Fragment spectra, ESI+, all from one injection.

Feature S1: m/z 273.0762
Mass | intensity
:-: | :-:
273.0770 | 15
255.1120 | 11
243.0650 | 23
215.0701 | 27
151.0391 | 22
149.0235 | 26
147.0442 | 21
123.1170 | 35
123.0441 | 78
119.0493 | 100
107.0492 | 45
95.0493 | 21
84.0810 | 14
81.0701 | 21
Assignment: Formula only (level 4): ion C15H13O5+; adduct uncertain. Elutes at 44 s.
Assigned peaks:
- 273.0770 C15H13O5+ (precursor)
- 243.0650 C14H11O4+
- 215.0701 C13H11O3+
- 151.0391 C8H7O3+
- 149.0235 C8H5O3+
- 147.0442 C9H7O2+
- 123.0441 C7H7O2+
- 119.0493 C8H7O+
- 107.0492 C7H7O+
- 95.0493 C6H7O+

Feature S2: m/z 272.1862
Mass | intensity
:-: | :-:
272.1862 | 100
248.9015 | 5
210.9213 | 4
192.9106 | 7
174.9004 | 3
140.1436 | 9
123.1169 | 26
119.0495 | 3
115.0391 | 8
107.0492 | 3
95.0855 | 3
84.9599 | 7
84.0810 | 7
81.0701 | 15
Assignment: Likely formula C14H25NO4 ([M+H]+, ion C14H26NO4+). (p = 0.92). Elutes at 43 s.
Possible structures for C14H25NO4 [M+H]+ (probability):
- COC(=O)CCC(=O)OC1CC(C)(C)NC(C)(C)C1, p=0.38
- CC1(C)CC(OC(=O)CCCC(=O)O)CC(C)(C)N1, p=0.37
- other, p=0.25
Assigned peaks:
- 272.1862 C14H26NO4+ (precursor)
- 140.1436 C9H18N+
- 123.1169 C9H15+
- 119.0495 C8H7O+
- 115.0391 C5H7O3+
- 107.0492 C7H7O+
- 95.0855 C7H11+
- 84.0810 C5H10N+
- 81.0701 C6H9+

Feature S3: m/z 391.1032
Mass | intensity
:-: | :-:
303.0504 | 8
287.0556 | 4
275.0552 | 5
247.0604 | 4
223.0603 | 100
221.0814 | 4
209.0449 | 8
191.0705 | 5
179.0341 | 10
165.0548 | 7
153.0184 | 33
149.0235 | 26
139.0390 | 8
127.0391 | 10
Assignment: Ion formula C19H19O9+; adduct and structure open. (p = 0.99). Elutes at 42 s.
Assigned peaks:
- 303.0504 C15H11O7+
- 287.0556 C15H11O6+
- 275.0552 C14H11O6+
- 247.0604 C13H11O5+
- 223.0603 C11H11O5+
- 209.0449 C10H9O5+
- 191.0705 C11H11O3+
- 179.0341 C9H7O4+
- 165.0548 C9H9O3+
- 153.0184 C7H5O4+
- 149.0235 C8H5O3+
- 139.0390 C7H7O3+
- 127.0391 C6H7O3+

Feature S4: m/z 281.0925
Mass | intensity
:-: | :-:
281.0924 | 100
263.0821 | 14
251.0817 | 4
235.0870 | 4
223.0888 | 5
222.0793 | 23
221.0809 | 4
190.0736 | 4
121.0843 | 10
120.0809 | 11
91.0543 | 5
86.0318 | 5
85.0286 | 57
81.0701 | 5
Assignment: Likely formula C16H12N2O3 ([M+H]+, ion C16H13N2O3+). (p = 0.77). Elutes at 47 s.
Assigned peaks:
- 281.0924 C16H13N2O3+ (precursor)
- 263.0821 C16H11N2O2+
- 251.0817 C15H11N2O2+
- 235.0870 C15H11N2O+
- 222.0793 C14H10N2O+•
- 91.0543 C7H7+
- 85.0286 C4H5O2+

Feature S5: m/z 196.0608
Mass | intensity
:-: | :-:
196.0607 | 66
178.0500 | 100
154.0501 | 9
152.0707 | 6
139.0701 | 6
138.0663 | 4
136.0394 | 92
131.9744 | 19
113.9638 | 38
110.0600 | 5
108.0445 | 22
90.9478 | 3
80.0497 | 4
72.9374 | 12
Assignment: Likely formula C9H9NO4 ([M+H]+, ion C9H10NO4+). (p = 0.94). Elutes at 46 s.
Assigned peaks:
- 196.0607 C9H10NO4+ (precursor)
- 178.0500 C9H8NO3+
- 154.0501 C7H8NO3+
- 152.0707 C8H10NO2+
- 136.0394 C7H6NO2+
- 110.0600 C6H8NO+
- 108.0445 C6H6NO+
- 80.0497 C5H6N+

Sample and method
The study covers: Homo sapiens, Solanum lycopersicum
MS platform: Q Exactive
Material: mixture of extracts
Method: C18-RTshift chromatography, positive mode, Q Exactive
Extract: 70/30 methanol/water, SPE
Group: mixture percent fecal 1_fecal 2_tomato_serum: 20_40_20_20
Data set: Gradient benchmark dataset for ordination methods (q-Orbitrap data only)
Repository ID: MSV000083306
